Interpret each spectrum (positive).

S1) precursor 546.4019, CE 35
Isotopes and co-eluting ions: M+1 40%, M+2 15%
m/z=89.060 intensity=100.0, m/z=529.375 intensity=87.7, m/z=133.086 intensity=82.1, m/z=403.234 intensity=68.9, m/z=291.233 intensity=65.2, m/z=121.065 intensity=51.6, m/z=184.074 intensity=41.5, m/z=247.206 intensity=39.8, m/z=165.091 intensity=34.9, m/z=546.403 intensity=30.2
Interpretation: Precursor ion composition C29H56NO8+; no structure assigned. Retention 2.3 min.

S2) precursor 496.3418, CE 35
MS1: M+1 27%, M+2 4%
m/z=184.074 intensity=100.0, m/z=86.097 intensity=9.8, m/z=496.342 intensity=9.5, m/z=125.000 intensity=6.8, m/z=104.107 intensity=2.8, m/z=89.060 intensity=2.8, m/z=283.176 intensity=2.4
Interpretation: Peaks explained: 184.074 C5H15NO4P+, 125.000 C2H6O4P+, 86.097 C5H12N+. Level 3: LPC 16:0 | C24H50NO7P | [M+H]+. Retention 2.3 min.

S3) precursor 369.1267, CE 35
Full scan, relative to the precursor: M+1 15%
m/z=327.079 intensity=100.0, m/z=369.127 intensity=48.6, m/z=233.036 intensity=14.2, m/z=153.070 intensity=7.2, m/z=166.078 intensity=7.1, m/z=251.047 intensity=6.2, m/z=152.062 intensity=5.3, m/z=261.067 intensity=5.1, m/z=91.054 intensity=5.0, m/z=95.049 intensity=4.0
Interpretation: Fragments: 327.079 C18H16O4P+, 261.067 C14H14O3P+, 251.047 C12H12O4P+, 233.036 C12H10O3P+, 153.070 C12H9+, 91.054 C7H7+. Ion formula C21H22O4P+; adduct and structure open. Class: Organic phosphoric acids and derivatives. Retention 2.3 min.

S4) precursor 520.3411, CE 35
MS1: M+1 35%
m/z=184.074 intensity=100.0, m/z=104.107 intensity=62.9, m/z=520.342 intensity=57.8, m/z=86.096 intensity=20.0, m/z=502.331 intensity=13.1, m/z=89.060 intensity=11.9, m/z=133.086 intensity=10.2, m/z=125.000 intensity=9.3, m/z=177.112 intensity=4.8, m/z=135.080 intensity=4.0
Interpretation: Fragments are those of a lysophosphatidylcholine. Mass fits LPC 18:2, C26H50NO7P, as [M+H]+. The chain is known only by its carbons and double bonds. Retention 2.3 min.

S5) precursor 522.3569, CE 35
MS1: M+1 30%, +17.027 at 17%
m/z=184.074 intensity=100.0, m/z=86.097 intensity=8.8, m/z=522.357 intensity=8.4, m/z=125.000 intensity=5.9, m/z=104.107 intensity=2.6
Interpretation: Peaks explained: 184.074 C5H15NO4P+, 86.097 C5H12N+. Lipid: LPC 18:1 (C26H52NO7P, [M+H]+). Double-bond position and branching are not determined. Retention 2.3 min.

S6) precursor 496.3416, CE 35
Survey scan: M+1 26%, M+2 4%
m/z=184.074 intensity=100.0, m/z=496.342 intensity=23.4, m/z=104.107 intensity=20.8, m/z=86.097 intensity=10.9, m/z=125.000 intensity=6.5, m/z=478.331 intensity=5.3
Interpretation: LPC 16:0, C24H50NO7P, [M+H]+; lysophosphatidylcholine by its class-specific fragments. Retention 2.3 min.

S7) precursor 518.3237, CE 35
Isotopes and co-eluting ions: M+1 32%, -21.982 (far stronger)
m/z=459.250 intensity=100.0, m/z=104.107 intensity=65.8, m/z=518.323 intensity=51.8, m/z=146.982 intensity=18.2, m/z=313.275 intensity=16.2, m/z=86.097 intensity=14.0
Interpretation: Lipid LPC 16:0 (C24H50NO7P, [M+Na]+), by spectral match. Retention 2.4 min.

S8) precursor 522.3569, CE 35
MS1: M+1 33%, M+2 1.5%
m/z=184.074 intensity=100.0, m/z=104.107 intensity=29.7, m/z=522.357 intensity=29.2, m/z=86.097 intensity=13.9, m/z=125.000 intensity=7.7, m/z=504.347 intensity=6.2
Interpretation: Peaks explained: 184.074 C5H15NO4P+, 104.107 C5H14NO+, 86.097 C5H12N+. LPC 18:1, C26H52NO7P, [M+H]+; lysophosphatidylcholine by its class-specific fragments. Retention 2.4 min.

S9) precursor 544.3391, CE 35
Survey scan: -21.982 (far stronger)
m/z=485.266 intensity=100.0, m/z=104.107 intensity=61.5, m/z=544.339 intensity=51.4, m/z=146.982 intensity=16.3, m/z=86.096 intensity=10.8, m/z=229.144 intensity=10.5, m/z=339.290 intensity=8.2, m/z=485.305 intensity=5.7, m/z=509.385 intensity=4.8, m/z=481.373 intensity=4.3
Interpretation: Peaks explained: 485.266 C23H43NaO7P+, 146.982 C2H5NaO4P+, 104.107 C5H14NO+, 86.096 C5H12N+. C26H52NNaO7P+; most likely C26H52NO7P as [M+Na]+. No structure assigned. Retention 2.4 min.

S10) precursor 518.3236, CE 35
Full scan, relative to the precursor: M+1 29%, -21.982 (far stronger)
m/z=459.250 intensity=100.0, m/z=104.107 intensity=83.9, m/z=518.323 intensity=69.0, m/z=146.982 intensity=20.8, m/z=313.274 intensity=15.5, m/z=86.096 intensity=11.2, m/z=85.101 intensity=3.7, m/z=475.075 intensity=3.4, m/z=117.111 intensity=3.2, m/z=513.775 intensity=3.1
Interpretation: Assigned ions: 459.250 C21H41NaO7P+, 104.107 C5H14NO+. C24H50NO7P, seen as [M+Na]+: LPC 16:0. Retention 2.5 min.

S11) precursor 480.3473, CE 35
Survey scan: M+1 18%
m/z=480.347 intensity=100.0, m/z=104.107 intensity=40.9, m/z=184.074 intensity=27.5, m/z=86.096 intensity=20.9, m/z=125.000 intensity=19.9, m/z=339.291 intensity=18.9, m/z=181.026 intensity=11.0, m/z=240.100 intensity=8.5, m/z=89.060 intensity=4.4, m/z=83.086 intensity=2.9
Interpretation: C24H51NO6P+; most likely C24H50NO6P as [M+H]+. No structure assigned. Retention 2.5 min.

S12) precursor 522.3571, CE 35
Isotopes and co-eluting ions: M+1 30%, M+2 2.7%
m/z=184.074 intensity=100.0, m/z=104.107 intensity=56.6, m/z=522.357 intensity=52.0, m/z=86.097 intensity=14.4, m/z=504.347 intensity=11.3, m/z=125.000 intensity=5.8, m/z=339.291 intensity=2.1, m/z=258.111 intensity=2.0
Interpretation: Fragments are those of a lysophosphatidylcholine. Mass fits LPC 18:1, C26H52NO7P, as [M+H]+. Retention 2.5 min.

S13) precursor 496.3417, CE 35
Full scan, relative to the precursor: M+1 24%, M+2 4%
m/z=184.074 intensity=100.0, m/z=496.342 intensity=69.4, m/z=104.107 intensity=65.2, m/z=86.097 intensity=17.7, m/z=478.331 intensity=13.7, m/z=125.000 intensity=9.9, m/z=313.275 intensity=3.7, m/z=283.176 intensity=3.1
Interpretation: Assigned ions: 184.074 C5H15NO4P+, 104.107 C5H14NO+. Level 3: LPC 16:0 | C24H50NO7P | [M+H]+. Branching and the place of the chain on the backbone are not determined. Retention 2.5 min.

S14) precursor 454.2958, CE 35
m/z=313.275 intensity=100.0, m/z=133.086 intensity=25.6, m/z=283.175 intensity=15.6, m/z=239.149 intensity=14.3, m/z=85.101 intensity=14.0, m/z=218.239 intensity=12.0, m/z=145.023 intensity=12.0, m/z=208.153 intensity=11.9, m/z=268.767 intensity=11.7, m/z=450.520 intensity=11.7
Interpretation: LPE 16:0, C21H44NO7P, [M+H]+; lysophosphatidylethanolamine by its class-specific fragments. Retention 2.5 min.

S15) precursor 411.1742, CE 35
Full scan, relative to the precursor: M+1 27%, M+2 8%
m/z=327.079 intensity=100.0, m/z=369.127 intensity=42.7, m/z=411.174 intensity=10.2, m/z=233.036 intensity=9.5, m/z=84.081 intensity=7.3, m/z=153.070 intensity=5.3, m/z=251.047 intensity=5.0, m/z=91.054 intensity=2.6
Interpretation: Putatively Bis(2-isopropylphenyl) phenyl phosphate (C24H27O4P, [M+H]+): CC(C)c1ccccc1OP(=O)(Oc1ccccc1)Oc1ccccc1C(C)C. Retention 2.5 min.

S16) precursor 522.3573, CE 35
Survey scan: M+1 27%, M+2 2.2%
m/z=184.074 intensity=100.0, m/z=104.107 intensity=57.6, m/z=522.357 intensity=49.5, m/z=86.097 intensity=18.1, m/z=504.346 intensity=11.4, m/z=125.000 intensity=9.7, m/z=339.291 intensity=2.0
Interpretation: [M+H]+ of LPC 18:1, C26H52NO7P (rule-based lipid annotation). Retention 2.5 min.

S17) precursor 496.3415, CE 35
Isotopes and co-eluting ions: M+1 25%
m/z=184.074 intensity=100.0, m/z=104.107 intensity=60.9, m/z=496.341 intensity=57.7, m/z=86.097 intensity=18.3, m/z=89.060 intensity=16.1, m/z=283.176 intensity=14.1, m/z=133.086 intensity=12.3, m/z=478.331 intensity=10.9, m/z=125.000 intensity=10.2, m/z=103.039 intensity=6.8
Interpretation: LPC 16:0, C24H50NO7P, [M+H]+; lysophosphatidylcholine by its class-specific fragments. The spectrum gives chain length, not branching or attachment site. Retention 2.6 min.

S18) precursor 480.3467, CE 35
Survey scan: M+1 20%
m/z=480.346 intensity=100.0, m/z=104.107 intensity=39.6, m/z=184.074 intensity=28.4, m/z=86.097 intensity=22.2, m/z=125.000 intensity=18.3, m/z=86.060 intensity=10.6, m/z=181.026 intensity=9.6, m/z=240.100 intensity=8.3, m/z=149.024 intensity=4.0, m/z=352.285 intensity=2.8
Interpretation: C24H51NO6P+; most likely C24H50NO6P as [M+H]+. No structure assigned. Class: Glycerophospholipids. Retention 2.6 min.

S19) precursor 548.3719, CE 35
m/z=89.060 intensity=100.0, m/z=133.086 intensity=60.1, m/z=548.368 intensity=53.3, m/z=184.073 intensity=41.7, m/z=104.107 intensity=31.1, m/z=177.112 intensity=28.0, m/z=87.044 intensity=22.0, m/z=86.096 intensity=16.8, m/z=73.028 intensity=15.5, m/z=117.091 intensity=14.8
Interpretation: Level 3: LPC 20:2 | C28H54NO7P | [M+H]+. Double-bond position and branching are not determined. Retention 2.6 min.

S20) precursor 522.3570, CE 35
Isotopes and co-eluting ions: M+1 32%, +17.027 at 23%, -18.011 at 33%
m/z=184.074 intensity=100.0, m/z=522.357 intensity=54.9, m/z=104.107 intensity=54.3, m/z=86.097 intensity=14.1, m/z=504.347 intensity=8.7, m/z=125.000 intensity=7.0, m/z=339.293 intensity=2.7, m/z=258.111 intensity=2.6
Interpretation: Assigned ions: 184.074 C5H15NO4P+, 104.107 C5H14NO+, 86.097 C5H12N+. Lipid: LPC 18:1 (C26H52NO7P, [M+H]+). Retention 2.6 min.

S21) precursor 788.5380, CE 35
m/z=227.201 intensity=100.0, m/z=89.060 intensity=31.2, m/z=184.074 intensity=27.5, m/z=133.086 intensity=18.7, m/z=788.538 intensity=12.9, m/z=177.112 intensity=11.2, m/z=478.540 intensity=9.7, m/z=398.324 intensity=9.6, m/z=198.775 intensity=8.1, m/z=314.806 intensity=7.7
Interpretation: Ion formula C38H78NO15+; adduct and structure open. Retention 2.6 min.
Chance of each structure for C38H74O15 [M+NH4]+: CCCCCCCCCCCC(=O)OCCOCCOCCOCCOCCOCCOCCOCCOCCOCCOCCOCCOC(C)=O (0.13); CCCCCCCCCCCC(=O)OCCOCCOCCOCCOCCOCCOCCOCCOCCOCCOCCOCCC(=O)OC (0.06); something else (0.81)

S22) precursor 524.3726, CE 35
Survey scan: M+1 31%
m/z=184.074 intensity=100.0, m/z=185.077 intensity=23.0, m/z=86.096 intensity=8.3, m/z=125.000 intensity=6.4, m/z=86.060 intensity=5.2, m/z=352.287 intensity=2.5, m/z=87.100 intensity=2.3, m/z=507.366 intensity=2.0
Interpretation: Assigned ions: 184.074 C5H15NO4P+, 125.000 C2H6O4P+, 86.096 C5H12N+, 86.060 C4H8NO+. Ion formula C26H55NO7P+; adduct and structure open. Class: Glycerophospholipids. Retention 2.7 min.

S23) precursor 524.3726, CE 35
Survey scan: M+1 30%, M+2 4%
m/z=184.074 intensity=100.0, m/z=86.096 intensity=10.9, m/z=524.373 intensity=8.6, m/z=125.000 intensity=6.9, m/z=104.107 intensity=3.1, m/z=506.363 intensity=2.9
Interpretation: Fragments are those of a lysophosphatidylcholine. Mass fits LPC 18:0, C26H54NO7P, as [M+H]+. Retention 2.7 min.

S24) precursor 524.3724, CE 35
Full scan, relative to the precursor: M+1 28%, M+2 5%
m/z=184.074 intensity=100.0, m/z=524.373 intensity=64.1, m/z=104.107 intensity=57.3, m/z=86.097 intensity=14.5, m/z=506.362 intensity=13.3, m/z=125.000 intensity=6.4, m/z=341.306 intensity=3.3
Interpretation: Fragments are those of a lysophosphatidylcholine. Mass fits LPC 18:0, C26H54NO7P, as [M+H]+. Retention 2.8 min.

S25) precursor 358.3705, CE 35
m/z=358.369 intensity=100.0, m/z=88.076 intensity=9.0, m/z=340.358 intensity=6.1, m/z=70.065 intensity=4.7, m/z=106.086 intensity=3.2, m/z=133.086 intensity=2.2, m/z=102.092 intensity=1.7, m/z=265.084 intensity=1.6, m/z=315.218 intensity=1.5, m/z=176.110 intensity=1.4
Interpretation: Ion formula C22H48NO2+; adduct and structure open. Retention 2.8 min.

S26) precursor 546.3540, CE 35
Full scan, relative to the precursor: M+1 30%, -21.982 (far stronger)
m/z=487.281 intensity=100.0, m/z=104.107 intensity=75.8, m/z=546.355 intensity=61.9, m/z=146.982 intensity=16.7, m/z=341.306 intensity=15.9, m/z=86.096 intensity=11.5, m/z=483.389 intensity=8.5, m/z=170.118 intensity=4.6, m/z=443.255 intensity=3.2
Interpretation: LPC 18:0, C26H54NO7P, [M+Na]+ (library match). Retention 2.8 min.

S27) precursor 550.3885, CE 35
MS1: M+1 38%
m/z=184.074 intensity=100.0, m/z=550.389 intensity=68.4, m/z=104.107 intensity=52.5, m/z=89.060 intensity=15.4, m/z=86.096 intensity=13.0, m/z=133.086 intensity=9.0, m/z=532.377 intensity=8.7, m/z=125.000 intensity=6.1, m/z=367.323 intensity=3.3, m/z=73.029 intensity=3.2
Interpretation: Main product ions: 184.074 C5H15NO4P+, 104.107 C5H14NO+, 86.096 C5H12N+. Level 3: LPC 20:1 | C28H56NO7P | [M+H]+. Retention 2.8 min.

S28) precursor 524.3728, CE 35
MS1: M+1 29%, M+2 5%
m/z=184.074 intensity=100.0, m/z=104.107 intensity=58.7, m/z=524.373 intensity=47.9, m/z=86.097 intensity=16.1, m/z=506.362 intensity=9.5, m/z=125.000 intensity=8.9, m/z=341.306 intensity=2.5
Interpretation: Level 3: LPC 18:0 | C26H54NO7P | [M+H]+. The spectrum gives chain length, not branching or attachment site. Retention 2.9 min.

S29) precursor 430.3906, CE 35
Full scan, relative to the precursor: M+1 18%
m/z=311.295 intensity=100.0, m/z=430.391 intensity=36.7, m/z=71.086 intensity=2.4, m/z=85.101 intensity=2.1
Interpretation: Ion formula C25H52NO4+; adduct and structure open. Retention 2.9 min.

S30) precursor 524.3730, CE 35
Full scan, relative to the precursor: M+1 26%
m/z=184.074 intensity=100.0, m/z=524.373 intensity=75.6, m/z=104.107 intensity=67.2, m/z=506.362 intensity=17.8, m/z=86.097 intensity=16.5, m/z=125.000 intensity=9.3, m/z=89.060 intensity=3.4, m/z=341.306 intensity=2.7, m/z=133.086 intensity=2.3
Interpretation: Peaks explained: 184.074 C5H15NO4P+, 104.107 C5H14NO+. Level 3: LPC 18:0 | C26H54NO7P | [M+H]+. Retention 2.9 min.

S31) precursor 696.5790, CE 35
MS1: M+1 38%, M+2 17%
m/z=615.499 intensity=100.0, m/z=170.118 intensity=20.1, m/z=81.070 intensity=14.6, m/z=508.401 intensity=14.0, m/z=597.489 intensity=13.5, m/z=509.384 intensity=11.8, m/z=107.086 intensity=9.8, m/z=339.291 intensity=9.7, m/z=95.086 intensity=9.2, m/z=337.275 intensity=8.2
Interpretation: Ion formula probably C41H78NO7+. Retention 3.0 min.

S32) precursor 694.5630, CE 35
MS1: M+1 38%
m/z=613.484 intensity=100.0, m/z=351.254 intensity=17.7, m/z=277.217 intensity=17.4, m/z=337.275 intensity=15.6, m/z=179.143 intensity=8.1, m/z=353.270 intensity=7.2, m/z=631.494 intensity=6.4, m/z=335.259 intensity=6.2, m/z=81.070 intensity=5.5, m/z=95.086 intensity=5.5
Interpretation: Assigned ions: 613.484 C39H65O5+, 353.270 C21H37O4+, 351.254 C21H35O4+, 337.275 C21H37O3+, 277.217 C18H29O2+, 179.143 C12H19O+. Ion formula probably C41H76NO7+. Retention 3.0 min.

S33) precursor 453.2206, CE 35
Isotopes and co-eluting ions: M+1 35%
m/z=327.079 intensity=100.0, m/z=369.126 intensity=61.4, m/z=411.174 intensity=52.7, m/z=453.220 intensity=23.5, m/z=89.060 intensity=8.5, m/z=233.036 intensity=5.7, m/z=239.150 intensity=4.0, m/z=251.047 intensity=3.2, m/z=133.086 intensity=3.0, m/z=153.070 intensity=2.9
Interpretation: C27H34O4P+; most likely C27H33O4P as [M+H]+. No structure assigned. Retention 3.1 min.
Chance of each structure for C27H33O4P [M+H]+: Tris(4-isopropylphenyl) phosphate, CC(C)c1ccc(OP(=O)(Oc2ccc(C(C)C)cc2)Oc2ccc(C(C)C)cc2)cc1 (0.23); Tris(2-isopropylphenyl) phosphate, CC(C)c1ccccc1OP(=O)(Oc1ccccc1C(C)C)Oc1ccccc1C(C)C (0.11); something else (0.66)

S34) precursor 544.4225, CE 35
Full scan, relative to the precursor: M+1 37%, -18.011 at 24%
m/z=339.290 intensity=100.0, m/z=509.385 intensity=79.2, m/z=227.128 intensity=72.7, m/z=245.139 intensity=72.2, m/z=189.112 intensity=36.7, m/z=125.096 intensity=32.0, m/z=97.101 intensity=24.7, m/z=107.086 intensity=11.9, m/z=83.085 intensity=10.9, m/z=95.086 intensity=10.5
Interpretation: Ion formula C30H58NO7+; adduct and structure open. Retention 3.1 min.

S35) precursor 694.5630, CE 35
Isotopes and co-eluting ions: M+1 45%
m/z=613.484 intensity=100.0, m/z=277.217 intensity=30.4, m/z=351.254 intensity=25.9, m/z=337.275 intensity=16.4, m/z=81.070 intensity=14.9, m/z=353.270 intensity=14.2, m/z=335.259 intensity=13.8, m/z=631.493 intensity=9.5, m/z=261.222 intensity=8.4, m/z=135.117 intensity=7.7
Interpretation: Ion formula probably C41H76NO7+. Retention 3.1 min.

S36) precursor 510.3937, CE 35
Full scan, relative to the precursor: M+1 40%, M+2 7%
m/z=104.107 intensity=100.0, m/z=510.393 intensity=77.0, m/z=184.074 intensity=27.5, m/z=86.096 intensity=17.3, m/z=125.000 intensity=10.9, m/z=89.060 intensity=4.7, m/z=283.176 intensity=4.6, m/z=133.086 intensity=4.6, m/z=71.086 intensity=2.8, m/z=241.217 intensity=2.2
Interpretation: C26H56NO6P, seen as [M+H]+: LPC O-18:0. Retention 3.1 min.

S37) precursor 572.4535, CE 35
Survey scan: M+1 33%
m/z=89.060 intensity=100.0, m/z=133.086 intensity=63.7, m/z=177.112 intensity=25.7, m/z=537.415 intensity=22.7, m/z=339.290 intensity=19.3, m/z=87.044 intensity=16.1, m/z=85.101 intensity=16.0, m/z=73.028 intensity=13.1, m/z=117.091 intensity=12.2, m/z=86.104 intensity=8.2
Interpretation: Peaks explained: 537.415 C32H57O6+, 339.290 C21H39O3+, 87.044 C4H7O2+. Formula only (level 4): ion C32H62NO7+; adduct uncertain. Retention 3.1 min.

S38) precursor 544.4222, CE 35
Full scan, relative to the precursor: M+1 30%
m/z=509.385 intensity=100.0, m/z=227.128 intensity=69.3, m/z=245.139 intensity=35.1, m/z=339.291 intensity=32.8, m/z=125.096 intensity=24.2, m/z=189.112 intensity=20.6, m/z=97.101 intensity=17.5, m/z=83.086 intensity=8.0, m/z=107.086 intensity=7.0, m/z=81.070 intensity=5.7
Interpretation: Fragments: 509.385 C30H53O6+, 339.291 C21H39O3+, 245.139 C12H21O5+, 227.128 C12H19O4+, 189.112 C9H17O4+, 125.096 C8H13O+. Ion formula C30H58NO7+; adduct and structure open. Retention 3.3 min.

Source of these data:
Organism or sample type: Homo sapiens
Mass spectrometer: Obitrap ID-X Tribrid
Sample: method: reversed-phase C18, positive ESI, lipidomics; clinical group: deceased body donor; material: tibial bone; time: 2-10 days (fresh, pre-placement); decomposition stage: Fresh
Study: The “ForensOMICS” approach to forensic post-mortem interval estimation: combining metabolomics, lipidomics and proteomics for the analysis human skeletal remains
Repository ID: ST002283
